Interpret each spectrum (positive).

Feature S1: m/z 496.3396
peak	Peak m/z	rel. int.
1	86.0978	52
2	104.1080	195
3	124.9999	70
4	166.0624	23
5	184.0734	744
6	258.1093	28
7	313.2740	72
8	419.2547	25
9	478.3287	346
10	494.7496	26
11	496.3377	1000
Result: lysophosphatidylcholine; LPC 16:0; C24H50NO7P; [M+H]+. Branching and the place of the chain on the backbone are not determined. tR 1.6 min.
Annotated peaks: 496.3377 C24H51NO7P+ (precursor); 478.3287 C24H49NO6P+ loss of H2O; 313.2740 C19H37O3+ loss of C5H14NO4P; 184.0734 C5H15NO4P+; 124.9999 C2H6O4P+; 104.1080 C5H14NO+

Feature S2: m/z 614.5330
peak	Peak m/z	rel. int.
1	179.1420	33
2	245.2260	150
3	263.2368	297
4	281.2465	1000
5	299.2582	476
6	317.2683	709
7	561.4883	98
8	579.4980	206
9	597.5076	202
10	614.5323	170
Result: Ion C36H72NO6+, likely [M+NH4]+ of C36H68O6; structure open. (p = 0.91). tR 2.9 min.
Annotated peaks: 614.5323 C36H72NO6+ (precursor); 597.5076 C36H69O6+ loss of NH3; 579.4980 C36H67O5+ loss of H2O + NH3; 561.4883 C36H65O4+ loss of 2 H2O + NH3; 317.2683 C18H37O4+; 299.2582 C18H35O3+; 281.2465 C18H33O2+; 263.2368 C18H31O+; 245.2260 C18H29+

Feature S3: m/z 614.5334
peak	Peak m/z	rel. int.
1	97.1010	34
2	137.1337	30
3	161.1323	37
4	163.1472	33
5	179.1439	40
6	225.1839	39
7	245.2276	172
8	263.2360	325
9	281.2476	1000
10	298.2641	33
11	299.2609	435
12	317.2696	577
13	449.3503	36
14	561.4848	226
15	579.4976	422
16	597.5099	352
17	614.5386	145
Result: Composition C36H72NO6+; not identified further. (p = 0.95). tR 3.1 min.
Annotated peaks: 614.5386 C36H72NO6+ (precursor); 597.5099 C36H69O6+ loss of NH3; 579.4976 C36H67O5+ loss of H2O + NH3; 561.4848 C36H65O4+ loss of 2 H2O + NH3; 317.2696 C18H37O4+; 299.2609 C21H33N+•; 281.2476 C18H33O2+; 263.2360 C18H31O+; 245.2276 C18H29+; 179.1439 C12H19O+

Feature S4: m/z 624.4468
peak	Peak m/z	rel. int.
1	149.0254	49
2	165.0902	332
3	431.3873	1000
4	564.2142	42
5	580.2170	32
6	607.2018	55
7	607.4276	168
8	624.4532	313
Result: Ion C35H62NO8+, likely [M+NH4]+ of C35H58O8; structure open. Likely class: Prenol lipids. (p = 0.99). tR 3.3 min.
Annotated peaks: 624.4532 C35H62NO8+ (precursor); 431.3873 C29H51O2+ loss of C6H11NO6; 165.0902 C10H13O2+
Candidates for C35H58O8 [M+NH4]+, with the chance of each: 0.23 Cc1c(C)c2c(c(C)c1OC1OC(C(=O)O)C(O)C(O)C1O)CCC(C)(CCCC(C)CCCC(C)CCCC(C)C)O2 (in silico); 0.77 something else

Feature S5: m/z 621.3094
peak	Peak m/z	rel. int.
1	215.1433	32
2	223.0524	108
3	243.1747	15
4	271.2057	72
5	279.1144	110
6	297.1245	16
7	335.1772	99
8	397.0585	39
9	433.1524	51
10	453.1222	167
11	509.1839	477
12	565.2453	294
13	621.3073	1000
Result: Ion C33H51O7P2+, likely [M+H]+ of C33H50O7P2; structure open. Likely class: Benzene and substituted derivatives. (p = 0.95). tR 4.7 min.
Annotated peaks: 621.3073 C33H51O7P2+ (precursor); 565.2453 C29H43O7P2+ loss of C4H8; 509.1839 C25H35O7P2+ loss of C8H16; 453.1222 C21H27O7P2+ loss of C12H24; 433.1524 C19H31O7P2+ loss of C14H20; 397.0585 C17H19O7P2+; 271.2057 C19H27O+; 223.0524 C11H12O3P+; 215.1433 C15H19O+
Candidates for C33H50O7P2 [M+H]+, with the chance of each: 0.30 CC(C)(C)c1ccc(OP2OCC3(CO2)COP(=O)(Oc2ccc(C(C)(C)C)cc2C(C)(C)C)OC3)c(C(C)(C)C)c1; 0.04 CC(C)(C)c1ccc(OP2(=O)OCC3(CO2)COP(=O)(c2ccc(C(C)(C)C)cc2C(C)(C)C)OC3)c(C(C)(C)C)c1 (in silico); 0.66 something else

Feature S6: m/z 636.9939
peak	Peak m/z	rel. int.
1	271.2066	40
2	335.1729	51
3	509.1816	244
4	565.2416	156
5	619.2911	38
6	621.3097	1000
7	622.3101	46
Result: Not annotated. tR 4.8 min.

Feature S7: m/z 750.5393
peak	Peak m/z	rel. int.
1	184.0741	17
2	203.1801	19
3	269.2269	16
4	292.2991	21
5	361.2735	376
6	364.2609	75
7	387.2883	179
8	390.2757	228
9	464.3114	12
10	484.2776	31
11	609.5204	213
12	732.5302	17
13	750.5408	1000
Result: Ion C43H77NO7P+, likely [M+H]+ of C43H76NO7P; structure open. (p = 0.99). tR 6.8 min.
Annotated peaks: 750.5408 C43H77NO7P+ (precursor); 732.5302 C43H75NO6P+ loss of H2O; 390.2757 C20H41NO4P+; 387.2883 C25H39O3+; 364.2609 C18H39NO4P+; 361.2735 C23H37O3+; 292.2991 C20H38N+; 269.2269 C20H29+; 203.1801 C15H23+; 184.0741 C5H15NO4P+

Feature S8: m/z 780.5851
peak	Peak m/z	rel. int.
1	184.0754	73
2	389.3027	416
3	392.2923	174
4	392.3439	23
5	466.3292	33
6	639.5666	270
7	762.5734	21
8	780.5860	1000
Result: Composition C45H83NO7P+; not identified further. (p = 1.00). tR 7.7 min.
Annotated peaks: 780.5860 C45H83NO7P+ (precursor); 466.3292 C23H49NO6P+; 389.3027 C25H41O3+; 184.0754 C12H10NO+

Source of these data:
Organism: Homo sapiens
Study design: Plasma lipidomics of patients with metabolic syndrome across several clinic visits, compared with control subjects. Pooled plasma, experiment pools and lipid standards serve as quality controls.
Material: plasma
Clinical group: control
Study: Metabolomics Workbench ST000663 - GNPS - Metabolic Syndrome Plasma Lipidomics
